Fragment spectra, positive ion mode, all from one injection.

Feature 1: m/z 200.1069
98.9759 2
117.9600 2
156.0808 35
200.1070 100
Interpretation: Ion formula C13H14NO+; adduct and structure open. (p = 0.99). Collision energy 27.5.
Peaks:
200.1070 C13H14NO+ (precursor)
156.0808 C11H10N+ (loss of C2H4O)

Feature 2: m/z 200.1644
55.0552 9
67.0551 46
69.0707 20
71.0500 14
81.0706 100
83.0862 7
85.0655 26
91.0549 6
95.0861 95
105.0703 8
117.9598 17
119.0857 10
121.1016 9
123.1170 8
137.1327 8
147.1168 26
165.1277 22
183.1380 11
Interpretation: Ion formula C11H22NO2+; adduct and structure open. (p = 0.98). Collision energy 27.5.
Peaks:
183.1380 C11H19O2+ (loss of NH3)
165.1277 C11H17O+ (loss of H2O + NH3)
147.1168 C11H15+ (loss of 2 H2O + NH3)
137.1327 C10H17+ (loss of CH5NO2)
123.1170 C9H15+ (loss of C2H7NO2)
121.1016 C9H13+ (loss of C2H9NO2)
119.0857 C9H11+ (loss of C2H11NO2)
105.0703 C8H9+ (loss of C3H13NO2)
95.0861 C7H11+ (loss of C4H11NO2)
91.0549 C7H7+ (loss of C4H15NO2)
85.0655 C5H9O+ (loss of C6H13NO)
83.0862 C6H11+ (loss of C5H11NO2)
81.0706 C6H9+ (loss of C5H13NO2)
71.0500 C4H7O+ (loss of C7H15NO)
69.0707 C5H9+ (loss of C6H13NO2)
67.0551 C5H7+ (loss of C6H15NO2)
55.0552 C4H7+ (loss of C7H15NO2)

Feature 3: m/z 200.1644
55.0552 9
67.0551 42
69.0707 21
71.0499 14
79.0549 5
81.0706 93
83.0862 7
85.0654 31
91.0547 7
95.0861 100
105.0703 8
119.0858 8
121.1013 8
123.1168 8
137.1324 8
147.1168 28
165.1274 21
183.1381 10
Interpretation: Ion formula C11H22NO2+; adduct and structure open. (p = 0.96). Collision energy 27.5.
Peaks:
183.1381 C11H19O2+ (loss of NH3)
165.1274 C11H17O+ (loss of H2O + NH3)
147.1168 C11H15+ (loss of 2 H2O + NH3)
137.1324 C10H17+ (loss of CH5NO2)
123.1168 C9H15+ (loss of C2H7NO2)
121.1013 C9H13+ (loss of C2H9NO2)
119.0858 C9H11+ (loss of C2H11NO2)
105.0703 C8H9+ (loss of C3H13NO2)
95.0861 C7H11+ (loss of C4H11NO2)
91.0547 C7H7+ (loss of C4H15NO2)
85.0654 C5H9O+ (loss of C6H13NO)
83.0862 C6H11+ (loss of C5H11NO2)
81.0706 C6H9+ (loss of C5H13NO2)
79.0549 C6H7+ (loss of C5H15NO2)
71.0499 C4H7O+ (loss of C7H15NO)
69.0707 C5H9+ (loss of C6H13NO2)
67.0551 C5H7+ (loss of C6H15NO2)
55.0552 C4H7+ (loss of C7H15NO2)

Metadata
Species named by the depositors: Coptis chinensis
Mass spectrometer: Q Exactive
Study: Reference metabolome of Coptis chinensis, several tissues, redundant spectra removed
